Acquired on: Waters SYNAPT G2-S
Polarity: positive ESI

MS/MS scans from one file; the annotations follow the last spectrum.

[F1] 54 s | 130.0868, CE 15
84.0815 <100> = C5H10N+ (loss of CH2O2)
112.1133 <19>
130.0851 <10>
113.1177 <5>
130.0882 <4> = C6H12NO2+ precursor
97.0915 <4>
118.0502 <3>
90.0549 <2>
61.0120 <2>
96.0426 <1>
86.0619 <1>
76.9804 <1>
[F2] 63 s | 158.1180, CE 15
158.1179 <100> = C8H16NO2+ precursor
102.0541 <3> = C4H8NO2+ (loss of C4H8)
98.0968 <3> = C6H12N+ (loss of C2H4O2)
116.0540 <2>
145.0540 <2>
112.1117 <2> = C7H14N+ (loss of CH2O2)
106.0655 <2> = C7H8N+ (loss of CH8O2)
100.0756 <2> = C5H10NO+ (loss of C3H6O)
98.0607 <2> = C5H8NO+ (loss of C3H8O)
133.0530 <1>
58.0661 <1> = C3H8N+
76.0310 <1>
113.0738 <1>
91.0537 <1> = C7H7+ (loss of CH9NO2)
[F3] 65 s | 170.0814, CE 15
126.0554 <100> = C6H8NO2+ (loss of C2H4O)
170.0812 <40> = C8H12NO3+ precursor
108.0436 <4> = C6H6NO+ (loss of C2H6O2)
127.0589 <3>
152.0717 <3>
139.0641 <2>
125.0895 <2>
124.0391 <2>
153.1019 <2>
80.0496 <2>
152.0337 <2>
85.0287 <1>
152.0676 <1>
168.0805 <1>
[F4] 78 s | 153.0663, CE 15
153.0667 <100> = C7H9N2O2+ precursor
136.0397 <43> = C7H6NO2+ (loss of NH3)
108.0450 <25> = C6H6NO+ (loss of CH3NO)
110.0605 <17> = C6H8NO+ (loss of HNCO)
92.0500 <11> = C6H6N+ (loss of CH3NO2)
80.0500 <6> = C5H6N+ (loss of C2H3NO2)
122.0242 <5> = C6H4NO2+ (loss of CH5N)
137.0438 <3>
109.0490 <2>
135.0561 <2> = C7H7N2O+ (loss of H2O)
78.0346 <2>
94.0290 <1>
126.0548 <1>
95.0131 <1>
[F5] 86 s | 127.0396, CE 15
127.0395 <100> = C6H7O3+ precursor
109.0288 <8> = C6H5O2+ (loss of H2O)
103.0551 <2>
118.0880 <1>
67.0174 <1> = C4H3O+ (loss of C2H4O2)
119.0897 <1>
119.0491 <1>
53.0389 <1> = C4H5+ (loss of C2H2O3)
[F6] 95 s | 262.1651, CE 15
85.0293 <100> = C4H5O2+
262.1659 <85> = C12H24NO5+ precursor
144.1027 <23> = C7H14NO2+
150.0581 <15>
126.0555 <15> = C6H8NO2+
144.0653 <14> = C6H10NO3+
145.0499 <13> = C6H9O4+
84.0813 <13> = C5H10N+
171.0786 <12>
133.0322 <9>
204.1238 <7> = C9H18NO4+ (loss of C3H6O)
86.0318 <6>
185.0800 <5> = C9H13O4+ (loss of C3H11NO)
145.0743 <5>
[F7] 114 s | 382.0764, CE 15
160.0398 <100> = C9H6NO2+
206.0448 <86> = C10H8NO4+
132.0449 <63> = C8H6NO+
178.0502 <29> = C9H8NO3+
188.0348 <26> = C10H6NO3+
161.0424 <13>
252.0736 <13>
207.0480 <11>
133.0483 <7>
162.0764 <4>
188.0710 <3>
104.0494 <3>
189.0367 <3>
85.0293 <3>
[F8] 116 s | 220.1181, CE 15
124.0760 <100> = C7H10NO+ (loss of C2H8O4)
184.0973 <64> = C9H14NO3+ (loss of 2 H2O)
202.1079 <62> = C9H16NO4+ (loss of H2O)
96.0816 <40> = C6H10N+
95.0495 <40> = C6H7O+
90.0553 <37> = C3H8NO2+
70.0291 <31> = C3H4NO+
98.0242 <31> = C4H4NO2+
142.0868 <28> = C7H12NO2+ (loss of C2H6O3)
67.0550 <21> = C5H7+
125.0795 <19>
220.1190 <16> = C9H18NO5+ precursor
85.0661 <14> = C5H9O+
113.0600 <11> = C6H9O2+
[F9] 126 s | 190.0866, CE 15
144.0450 <100> = C9H6NO+ (loss of C2H6O)
116.0502 <49> = C8H6N+ (loss of C3H6O2)
162.0555 <20> = C9H8NO2+ (loss of C2H4)
89.0391 <16> = C7H5+
145.0484 <11>
117.0533 <6>
163.0588 <3>
90.0427 <1>
101.0391 <1>
[F10] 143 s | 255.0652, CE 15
255.0657 <100> = C15H11O4+ precursor
199.0764 <21> = C13H11O2+ (loss of C2O2)
152.0627 <16>
181.0645 <14> = C13H9O+ (loss of C2H2O3)
165.0657 <13>
227.0693 <12> = C14H11O3+ (loss of CO)
128.0621 <11>
91.0551 <11> = C7H7+
137.0240 <9> = C7H5O3+
153.0704 <8> = C12H9+
240.1950 <8>
200.0775 <7>
129.0687 <7>
197.0590 <7> = C13H9O2+ (loss of C2H2O2)
[F11] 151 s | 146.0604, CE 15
128.0500 <100> = C9H6N+ (loss of H2O)
146.0609 <31> = C9H8NO+ precursor
129.0532 <14>
101.0394 <13> = C8H5+ (loss of CH3NO)
77.0392 <6> = C6H5+ (loss of C3H3NO)
91.0548 <4> = C7H7+ (loss of C2HNO)
133.0528 <3>
102.0431 <2>
75.0235 <2>
118.0659 <1>
131.0737 <1>
120.0815 <1>
[F12] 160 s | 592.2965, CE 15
592.2954 <100> = C28H42N5O9+ precursor
183.1493 <33> = C10H19N2O+
120.0818 <29> = C8H10N+
70.0656 <29> = C4H8N+
217.1334 <22> = C13H17N2O+
445.2290 <21>
245.1281 <18>
86.0964 <15> = C5H12N+
235.0927 <11> = C8H15N2O6+
211.1456 <9> = C11H19N2O2+
358.2098 <9>
130.0503 <7> = C5H8NO3+
446.2368 <7> = C21H36NO9+
574.2852 <6> = C28H40N5O8+ (loss of H2O)
[F13] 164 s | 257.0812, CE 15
107.0496 <100> = C7H7O+
95.0498 <95> = C6H7O+
123.0451 <80> = C7H7O2+
163.0397 <59> = C9H7O3+ (loss of C6H6O)
77.0394 <50> = C6H5+ phenyl
135.0452 <50> = C8H7O2+
137.0231 <48> = C7H5O3+
103.0552 <16> = C8H7+
165.0715 <16> = C13H9+ (loss of C2H4O4)
119.0504 <12> = C8H7O+
238.1418 <10>
108.0521 <10>
108.0810 <10>
91.0549 <10> = C7H7+ benzyl/tropylium
[F14] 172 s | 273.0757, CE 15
123.0449 <100> = C7H7O2+
225.0543 <97> = C14H9O3+ (loss of CH4O2)
107.0496 <70> = C7H7O+
227.0698 <59> = C14H11O3+ (loss of CH2O2)
95.0494 <56> = C6H7O+
151.0396 <43> = C8H7O3+
153.0191 <34> = C7H5O4+
179.0345 <32> = C9H7O4+ (loss of C6H6O)
77.0388 <26> = C6H5+
255.0687 <22> = C15H11O4+ (loss of H2O)
228.0739 <21>
255.0622 <21>
273.0751 <20> = C15H13O5+ precursor
180.0401 <13>
[F15] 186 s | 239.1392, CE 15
134.0969 <100> = C9H12N+
135.0999 <16>
197.1295 <6> = C10H17N2O2+ (loss of C2H2O)
106.0654 <5> = C7H8N+
118.0663 <4> = C8H8N+
132.0814 <3>
84.0811 <3>
119.0720 <3>
105.0691 <2>
107.0856 <2>
80.0498 <2>
117.0717 <2>
91.0536 <2>
120.0816 <2>
[F16] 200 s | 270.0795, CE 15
190.1230 <100> = C12H16NO+ (loss of SO3)
153.0185 <53> = C7H5O4+
160.0758 <41> = C10H10NO+
174.0919 <26> = C11H12NO+ (loss of CH4O3S)
148.0760 <26> = C9H10NO+
191.1269 <15>
146.0601 <14> = C9H8NO+
161.0835 <11>
147.0438 <11> = C9H7O2+
175.0992 <9>
134.0607 <9> = C8H8NO+
133.0535 <9>
119.0501 <7> = C8H7O+
147.0687 <6>
[F17] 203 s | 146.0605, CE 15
118.0652 <100> = C8H8N+ (loss of CO)
91.0546 <55> = C7H7+ (loss of C2HNO)
103.0547 <49> = C8H7+ (loss of HNCO)
117.0568 <29>
89.0413 <28>
130.0655 <25>
146.0611 <25> = C9H8NO+ precursor
144.0812 <21>
130.0789 <20>
119.0499 <18> = C8H7O+ (loss of HCN)
105.0458 <16>
127.0567 <15>
132.0601 <13>
131.0629 <13>
[F18] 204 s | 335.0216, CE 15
255.0653 <100> = C15H11O4+ (loss of SO3)
256.0684 <21>
199.0753 <16> = C13H11O2+
181.0654 <10> = C13H9O+
137.0234 <10> = C7H5O3+
227.0708 <7> = C14H11O3+
153.0695 <6> = C12H9+
237.0544 <5> = C15H9O3+ (loss of H2O4S)
152.0626 <5>
200.0771 <2>
257.0766 <2>
107.0493 <2>
157.0656 <2>
145.0271 <2>
[F19] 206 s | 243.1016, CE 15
133.0650 <100> = C9H9O+
105.0703 <62> = C8H9+
123.0442 <42> = C7H7O2+
107.0494 <34> = C7H7O+ hydroxybenzyl
79.0547 <12> = C6H7+
134.0681 <11>
77.0395 <8> = C6H5+ phenyl
103.0542 <8>
115.0545 <7>
106.0743 <7>
124.0482 <6>
95.0489 <6> = C6H7O+
121.0659 <5> = C8H9O+
67.0540 <4>
[F20] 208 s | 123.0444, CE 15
123.0455 <100> = C7H7O2+ precursor
81.0323 <32> = C5H5O+ (loss of C2H2O)
104.8734 <26>

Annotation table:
F1 (130.0868): Ion C6H12NO2+, likely [M+H]+ of C6H11NO2; structure open. Class: Carboxylic acids and derivatives.
Ranked candidates for C6H11NO2 [M+H]+: Pipecolic acid, O=C(O)C1CCCCN1: 17% | cycloleucine, NC1(C(=O)O)CCCC1: 4% | something else: 79%
F2 (158.1180): The ion is C8H16NO2+.
F3 (170.0814): Ion C8H12NO3+, likely [M+H]+ of C8H11NO3; structure open.
F4 (153.0663): N1-Methyl-2-pyridone-5-carboxamide, Cn1cc(C(N)=O)ccc1=O; C7H8N2O2, [M+H]+. No standard was run.
Ranked candidates for C7H8N2O2 [M+H]+: N1-Methyl-2-pyridone-5-carboxamide, Cn1cc(C(N)=O)ccc1=O: 93% | something else: 7%
F5 (127.0396): The ion is C6H7O3+.
F6 (262.1651): Lipid: CAR 5:0;O (C12H23NO5, [M+H]+).
F7 (382.0764): Ion C16H16NO10+, likely [M+H]+ of C16H15NO10; structure open.
F8 (220.1181): Tentative: pantothenic acid (C9H17NO5, [M+H]+), CC(C)(CO)C(O)C(=O)NCCC(=O)O, or a close isomer.
F9 (190.0866): Ion C11H12NO2+, likely [M+H]+ of C11H11NO2; structure open.
F10 (255.0652): The ion is C15H11O4+.
F11 (146.0604): The ion is C9H8NO+.
F12 (592.2965): Ion C28H42N5O9+, likely [M+H]+ of C28H41N5O9; structure open.
F13 (257.0812): C15H12O4, seen as [M+H]+. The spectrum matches Dihydrodaidzein, O=C1c2ccc(O)cc2OCC1c1ccc(O)cc1 (MSI level 2).
F14 (273.0757): Ion C15H13O5+, likely [M+H]+ of C15H12O5; structure open.
Ranked candidates for C15H12O5 [M+H]+: BIDD:ER0071, O=C1c2c(O)cc(O)cc2OCC1c1ccc(O)cc1: 52% | 6-Hydroxydihydrodaidzein, O=C1c2cc(O)c(O)cc2OCC1c1ccc(O)cc1: 18% | 8-Hydroxydihydrodaidzein, O=C1c2ccc(O)c(O)c2OCC1c1ccc(O)cc1: 5% | 7,8-dihydroxy-3-(4-hydroxyphenyl)-3,4-dihydrochromen-2-one, O=C1Oc2c(ccc(O)c2O)CC1c1ccc(O)cc1: 4% | something else: 21%
F15 (239.1392): Ion C12H19N2O3+, likely [M+H]+ of C12H18N2O3; structure open.
Ranked candidates for C12H18N2O3 [M+H]+: CC(=O)NC(CCCCn1cccc1)C(=O)O (in silico): 21% | something else: 79%
F16 (270.0795): The ion is C12H16NO4S+.
Ranked candidates for C12H15NO4S [M+H]+: CC1=CC(C)(C)Nc2ccc(OS(=O)(=O)O)cc21 (in silico): 12% | something else: 88%
F17 (146.0605): The ion is C9H8NO+.
F18 (335.0216): Ion C15H11O7S+, likely [M+H]+ of C15H10O7S; structure open. Class: Isoflavonoids.
Ranked candidates for C15H10O7S [M+H]+: [3-(4-hydroxyphenyl)-4-oxochromen-7-yl] hydrogen sulfate, O=c1c(-c2ccc(O)cc2)coc2cc(OS(=O)(=O)O)ccc12: 19% | Daidzein 4'-sulfate, O=c1c(-c2ccc(OS(=O)(=O)O)cc2)coc2cc(O)ccc12: 12% | something else: 69%
F19 (243.1016): Equol, C15H14O3, [M+H]+, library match (level 2). SMILES Oc1ccc(C2COc3cc(O)ccc3C2)cc1
F20 (123.0444): The ion is C7H7O2+. Possibly formed in the source.
